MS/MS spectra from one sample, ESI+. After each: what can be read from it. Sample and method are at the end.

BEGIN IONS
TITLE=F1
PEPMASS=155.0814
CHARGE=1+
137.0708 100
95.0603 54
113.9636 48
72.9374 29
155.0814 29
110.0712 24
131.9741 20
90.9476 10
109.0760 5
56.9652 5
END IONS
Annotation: Ion C7H11N2O2+, likely [M+H]+ of C7H10N2O2; structure open. Retention 0.4 min.

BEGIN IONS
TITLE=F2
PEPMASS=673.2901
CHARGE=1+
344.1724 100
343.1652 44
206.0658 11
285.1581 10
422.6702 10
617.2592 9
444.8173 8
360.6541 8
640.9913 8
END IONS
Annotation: No annotation. Retention 3.4 min.

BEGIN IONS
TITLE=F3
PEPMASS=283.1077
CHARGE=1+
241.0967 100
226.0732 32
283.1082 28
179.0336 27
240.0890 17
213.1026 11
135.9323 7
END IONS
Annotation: Ion formula probably C16H15N2O3+. This ion alone may not settle the call. Retention 3.6 min.

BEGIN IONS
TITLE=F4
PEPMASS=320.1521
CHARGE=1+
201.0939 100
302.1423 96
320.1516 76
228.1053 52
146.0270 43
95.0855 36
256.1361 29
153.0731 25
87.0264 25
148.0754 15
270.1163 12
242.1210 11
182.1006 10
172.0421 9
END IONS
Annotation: Ion C14H26NO5S+, likely [M+H]+ of C14H25NO5S; structure open. Class: Carboxylic acids and derivatives. Retention 3.6 min.

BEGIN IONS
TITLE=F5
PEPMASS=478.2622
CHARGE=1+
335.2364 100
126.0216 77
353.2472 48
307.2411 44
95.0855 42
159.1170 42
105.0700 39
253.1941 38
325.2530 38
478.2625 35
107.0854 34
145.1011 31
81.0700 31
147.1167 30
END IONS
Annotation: Composition C26H40NO5S+; not identified further. Class: Steroids and steroid derivatives. Retention 3.8 min.

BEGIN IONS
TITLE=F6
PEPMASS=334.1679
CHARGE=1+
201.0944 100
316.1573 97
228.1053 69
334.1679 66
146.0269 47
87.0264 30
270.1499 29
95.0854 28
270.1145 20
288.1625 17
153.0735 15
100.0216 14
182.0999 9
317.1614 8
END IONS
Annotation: Ion C15H28NO5S+, likely [M+H]+ of C15H27NO5S; structure open. Retention 3.9 min.

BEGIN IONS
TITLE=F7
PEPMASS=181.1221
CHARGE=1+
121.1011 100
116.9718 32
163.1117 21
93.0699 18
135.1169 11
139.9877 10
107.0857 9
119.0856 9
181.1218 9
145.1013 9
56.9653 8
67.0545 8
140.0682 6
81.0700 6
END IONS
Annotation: Composition C11H17O2+; not identified further. Retention 5.7 min.

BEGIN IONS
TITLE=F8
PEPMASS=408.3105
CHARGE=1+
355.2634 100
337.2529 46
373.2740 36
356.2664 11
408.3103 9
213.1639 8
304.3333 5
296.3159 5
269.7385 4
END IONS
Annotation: Composition C24H42NO4+; not identified further. Class: Steroids and steroid derivatives. Retention 5.8 min.

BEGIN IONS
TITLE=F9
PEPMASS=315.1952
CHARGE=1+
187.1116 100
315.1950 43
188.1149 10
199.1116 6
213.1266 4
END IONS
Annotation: [M+H]+ of 1,4a-dimethyl-9-oxo-7-propan-2-yl-3,4,10,10a-tetrahydro-2H-phenanthrene-1-carboxylic acid (C20H26O3); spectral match. CC(C)c1ccc2c(c1)C(=O)CC1C(C)(C(=O)O)CCCC21C. Retention 6.0 min.

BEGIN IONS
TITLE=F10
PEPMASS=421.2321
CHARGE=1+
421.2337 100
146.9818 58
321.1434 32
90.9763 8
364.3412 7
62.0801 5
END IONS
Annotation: Tri(butoxyethyl)phosphate, CCCCOCCOP(=O)(OCCOCCCC)OCCOCCCC or a close isomer (C18H39O7P, [M+Na]+). Retention 6.5 min.
Possible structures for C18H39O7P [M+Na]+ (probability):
Tri(butoxyethyl)phosphate, CCCCOCCOP(=O)(OCCOCCCC)OCCOCCCC, p=0.57
2-[2-(2-dodecoxyethoxy)ethoxy]ethyl dihydrogen phosphate, CCCCCCCCCCCCOCCOCCOCCOP(=O)(O)O, p=0.04
none of these, p=0.39

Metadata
Organism or sample type: Rattus
Acquired on: Q Exactive
Preparation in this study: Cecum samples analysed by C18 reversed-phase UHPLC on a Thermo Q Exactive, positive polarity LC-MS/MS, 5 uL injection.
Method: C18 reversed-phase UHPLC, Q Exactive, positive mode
Material: cecum
Title: SEED - Rat Cecum
Accession: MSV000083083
